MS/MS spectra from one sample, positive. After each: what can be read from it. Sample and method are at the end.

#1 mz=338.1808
[58.0654, 8] <C3H8N+> / [74.0601, 13] <C3H8NO+> /
[84.0444, 8] <C4H6NO+> / [88.0757, 11] <C4H10NO+> /
[98.0601, 10] <C5H8NO+> / [102.0549, 15] <C4H8NO2+> /
[110.0600, 8] <C6H8NO+> / [118.0864, 13] <C5H12NO2+> /
[130.0863, 18] <C6H12NO2+> / [142.0860, 11] <C7H12NO2+ (C7H16O6 lost)> /
[144.1022, 15] <C7H14NO2+ (C7H14O6 lost)> / [160.0969, 75] <C7H14NO3+ (C7H14O5 lost)> /
[174.1127, 27] <C8H16NO3+ (C6H12O5 lost)> / [262.1056, 8] /
[263.1139, 9] / [269.1133, 16] /
[276.1032, 15] / [285.1085, 10] /
[288.1444, 9] <C13H22NO6+ (CH6O2 lost)> / [292.1158, 41] /
[299.1235, 25] / [306.1136, 25] /
[306.1551, 32] <C13H24NO7+ (CH4O lost)> / [308.1295, 8] /
[315.1186, 19] / [320.1709, 31] <C14H26NO7+ (H2O lost)> /
[329.1344, 8] / [338.1774, 100] <C14H28NO8+ (precursor)>
Which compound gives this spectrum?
C14H28NO8+; most likely C14H27NO8 as [M+H]+. No structure assigned. It comes off at 395 s.

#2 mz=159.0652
[55.0546, 12] <C4H7+ (C3H4O4 lost)> / [57.0338, 34] <C3H5O+ (C4H6O3 lost)> /
[57.0701, 14] <C4H9+ (C3H2O4 lost)> / [69.0336, 13] <C4H5O+ (C3H6O3 lost)> /
[69.0700, 12] <C5H9+ (C2H2O4 lost)> / [71.0492, 32] <C4H7O+ (C3H4O3 lost)> /
[71.0856, 13] <C5H11+ (C2O4 lost)> / [81.0336, 13] <C5H5O+ (C2H6O3 lost)> /
[81.0700, 29] <C6H9+ (CH2O4 lost)> / [83.0492, 13] <C5H7O+ (C2H4O3 lost)> /
[85.0285, 60] <C4H5O2+ (C3H6O2 lost)> / [85.0648, 12] <C5H9O+ (C2H2O3 lost)> /
[89.0597, 41] <C4H9O2+ (C3H2O2 lost)> / [95.0492, 15] <C6H7O+ (CH2O2 + H2O lost)> /
[95.0856, 73] / [97.0648, 17] <C6H9O+ (CH2O3 lost)> /
[99.0441, 54] <C5H7O2+ (C2H4O2 lost)> / [99.0805, 15] /
[103.0754, 28] <C5H11O2+ (C2O2 lost)> / [113.0597, 37] <C6H9O2+ (CH2O2 lost)> /
[113.0962, 26] / [117.0547, 17] <C5H9O3+ (C2H2O lost)> /
[123.0804, 20] / [127.0391, 21] <C6H7O3+ (CH4O lost)> /
[131.0858, 13] / [141.0548, 23] <C7H9O3+ (H2O lost)> /
[141.0911, 38] / [159.0653, 100] <C7H11O4+ (precursor)>
What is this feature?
Precursor ion composition C7H11O4+; no structure assigned. It comes off at 395 s.

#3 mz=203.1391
[83.0490, 3] / [84.0809, 26] <C5H10N+ (C4H9NO3 lost)> /
[86.0965, 6] <C5H12N+ (C4H7NO3 lost)> / [101.0595, 3] /
[123.0230, 4] / [125.0596, 4] <C7H9O2+ (C2H10N2O lost)> /
[126.0915, 100] <C7H12NO+ (C2H7NO2 lost)> / [133.1007, 3] /
[141.0002, 5] / [143.1178, 10] <C7H15N2O+ (C2H4O2 lost)> /
[144.0655, 3] / [144.1019, 6] <C7H14NO2+ (C2H5NO lost)> /
[161.0387, 4] / [161.0964, 22] /
[167.0700, 3] / [169.0969, 4] <C8H13N2O2+ (CH6O lost)> /
[171.1124, 4] / [175.0179, 5] /
[185.0385, 4] / [186.1120, 5] <C9H16NO3+ (NH3 lost)> /
[188.0257, 5] / [189.0334, 5] /
[203.1390, 52] <C9H19N2O3+ (precursor)>
Identity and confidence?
Composition C9H19N2O3+; not identified further. It comes off at 394 s.

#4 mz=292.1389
[60.0447, 3] <C2H6NO+> / [70.0653, 3] <C4H8N+> /
[74.0601, 5] <C3H8NO+> / [85.0284, 3] <C4H5O2+> /
[86.0601, 3] <C4H8NO+> / [87.0440, 2] <C4H7O2+> /
[88.0758, 2] <C4H10NO+> / [90.0550, 6] <C3H8NO2+> /
[98.0601, 3] <C5H8NO+ (C7H14O6 lost)> / [112.0757, 4] <C6H10NO+ (C6H12O6 lost)> /
[116.0706, 15] <C5H10NO2+ (C7H12O5 lost)> / [126.0551, 2] <C6H8NO2+ (C6H14O5 lost)> /
[128.0708, 2] <C6H10NO2+ (C6H12O5 lost)> / [130.0864, 9] <C6H12NO2+ (C6H10O5 lost)> /
[137.0600, 2] <C8H9O2+ (C4H13NO5 lost)> / [139.0390, 5] <C7H7O3+ (C5H15NO4 lost)> /
[144.0657, 3] <C6H10NO3+ (C6H12O4 lost)> / [146.0815, 4] <C6H12NO3+ (C6H10O4 lost)> /
[161.0921, 3] / [167.0342, 2] /
[224.0554, 2] / [224.0917, 3] <C11H14NO4+ (CH8O3 lost)> /
[242.1022, 4] <C11H16NO5+ (CH6O2 lost)> / [256.0818, 4] /
[256.1176, 4] <C12H18NO5+ (2 H2O lost)> / [260.1126, 4] <C11H18NO6+ (CH4O lost)> /
[274.1291, 23] <C12H20NO6+ (H2O lost)> / [292.1388, 100] <C12H22NO7+ (precursor)>
What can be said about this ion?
Composition C12H22NO7+; not identified further. It comes off at 394 s.

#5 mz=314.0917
[97.0285, 32] <C5H5O2+> / [136.0619, 100] <C5H6N5+ protonated adenine> /
[164.0568, 4] <C6H6N5O+ (C5H10O3S lost)> / [179.0376, 4] /
[296.0815, 7] / [314.0924, 17] <C11H16N5O4S+ (precursor)>
Annotation?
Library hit: 5'-Deoxy-5'-(methylsulfinyl)adenosine; C11H15N5O4S; [M+H]+; CS(=O)CC1OC(n2cnc3c(N)ncnc32)C(O)C1O. It comes off at 397 s.

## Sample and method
Source given for the study: environmental samples
Method: laboratory 24
Extract: PPL solid-phase extraction
Material: algae extract 15% in marine DOM
Project: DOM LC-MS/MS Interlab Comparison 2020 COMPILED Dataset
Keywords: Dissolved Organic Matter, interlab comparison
